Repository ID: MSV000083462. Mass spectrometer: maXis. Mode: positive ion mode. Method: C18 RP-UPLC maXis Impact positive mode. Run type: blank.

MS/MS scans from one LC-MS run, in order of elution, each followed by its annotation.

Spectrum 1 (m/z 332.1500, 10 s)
high, above 30% of base peak: 149.0586 [C9H9O2+ (piece *CCOC(=O)c1ccccc1)]. mid, 10-30%: 105.0332 [C7H5O+ benzoyl] / 150.0615. low, below 10%: 106.0354 / 215.0247.
-> Diethylene glycol dibenzoate, O=C(OCCOCCOC(=O)c1ccccc1)c1ccccc1; C18H18O5, [M+NH4]+. No standard was run.
Ranked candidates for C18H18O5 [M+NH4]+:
- Diethylene glycol dibenzoate, O=C(OCCOCCOC(=O)c1ccccc1)c1ccccc1 (97%)
- not listed (3%)

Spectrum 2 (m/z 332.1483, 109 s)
high, above 30% of base peak: 149.0591 [C9H9O2+ (piece *CCOC(=O)c1ccccc1)]. mid, 10-30%: 105.0338 [C7H5O+ benzoyl] / 150.0616. low, below 10%: 197.0141 / 215.0163.
-> Diethylene glycol dibenzoate, O=C(OCCOCCOC(=O)c1ccccc1)c1ccccc1; C18H18O5, [M+NH4]+. No standard was run. Likely class: Benzene and substituted derivatives.
Ranked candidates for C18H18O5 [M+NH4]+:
- Diethylene glycol dibenzoate, O=C(OCCOCCOC(=O)c1ccccc1)c1ccccc1 (97%)
- not listed (3%)

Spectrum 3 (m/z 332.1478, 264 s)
high, above 30% of base peak: 149.0591 [C9H9O2+ (piece *CCOC(=O)c1ccccc1)]. mid, 10-30%: 105.0331 [C7H5O+ benzoyl] / 150.0619. low, below 10%: 106.0388 / 179.0000 / 197.0115 / 215.0223.
-> Diethylene glycol dibenzoate, O=C(OCCOCCOC(=O)c1ccccc1)c1ccccc1; C18H18O5, [M+NH4]+. No standard was run. Likely class: Benzene and substituted derivatives.
Ranked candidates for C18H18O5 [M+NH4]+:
- Diethylene glycol dibenzoate, O=C(OCCOCCOC(=O)c1ccccc1)c1ccccc1 (97%)
- not listed (3%)

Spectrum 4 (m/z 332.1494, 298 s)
high, above 30% of base peak: 149.0591 [C9H9O2+ (piece *CCOC(=O)c1ccccc1)]. mid, 10-30%: 105.0332 [C7H5O+ benzoyl] / 150.0630. low, below 10%: 106.0379 / 215.0206.
-> Diethylene glycol dibenzoate, O=C(OCCOCCOC(=O)c1ccccc1)c1ccccc1; C18H18O5, [M+NH4]+. No standard was run. Likely class: Benzene and substituted derivatives.
Ranked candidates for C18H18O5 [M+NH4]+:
- Diethylene glycol dibenzoate, O=C(OCCOCCOC(=O)c1ccccc1)c1ccccc1 (97%)
- not listed (3%)

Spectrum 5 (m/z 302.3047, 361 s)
high, above 30% of base peak: 302.3048 [precursor]. mid, 10-30%: 106.0852 / 284.2959 [C18H38NO+ loss of H2O]. low, below 10%: 88.0759 / 215.0264.
-> Composition C18H40NO2+; not identified further.
